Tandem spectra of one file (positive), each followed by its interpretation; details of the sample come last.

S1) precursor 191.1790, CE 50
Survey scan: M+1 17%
**major (above 33% of base peak)** 107.0856 [C8H11+ (C6H12 lost)] / 121.1015 [C9H13+ (C5H10 lost)] / 135.1166 [C10H15+ (C4H8 lost)]
**moderate (8-33%)** 55.0542 [C4H7+ (C10H16 lost)] / 69.0701 [C5H9+ (C9H14 lost)] / 79.0546 [C6H7+ (C8H16 lost)] / 83.0856 [C6H11+ (C8H12 lost)] / 93.0704 [C7H9+ (C7H14 lost)] / 105.0698 [C8H9+ (C6H14 lost)] / 119.0858 [C9H11+ (C5H12 lost)] / 191.1787 [C14H23+ (precursor)]
Call: Ion formula C14H23+; adduct and structure open. Elutes at 46 s.

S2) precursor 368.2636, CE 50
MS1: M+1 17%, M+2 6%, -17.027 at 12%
**major (above 33% of base peak)** 101.0596 [C5H9O2+]
**moderate (8-33%)** 59.0492 [C3H7O+]
**minor (below 8%)** 51.9758 / 55.9244 / 331.9047
Call: Ion formula C17H38NO7+; adduct and structure open. Elutes at 46 s.

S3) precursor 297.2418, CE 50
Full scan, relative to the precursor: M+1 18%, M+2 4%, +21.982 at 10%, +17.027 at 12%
**major (above 33% of base peak)** 69.0700 [C5H9+] / 81.0703 [C6H9+] / 83.0854 [C6H11+] / 93.0695 [C7H9+] / 95.0862 [C7H11+] / 101.9425 / 121.1019 [C9H13+ (C9H20O3 lost)] / 135.1174 [C10H15+ (C8H18O3 lost)] / 153.8212
Call: Ion formula C18H33O3+; adduct and structure open. Elutes at 47 s.

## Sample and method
MS platform: Thermo Orbitrap Exploris 240
Sample metadata: run type: blank
Project: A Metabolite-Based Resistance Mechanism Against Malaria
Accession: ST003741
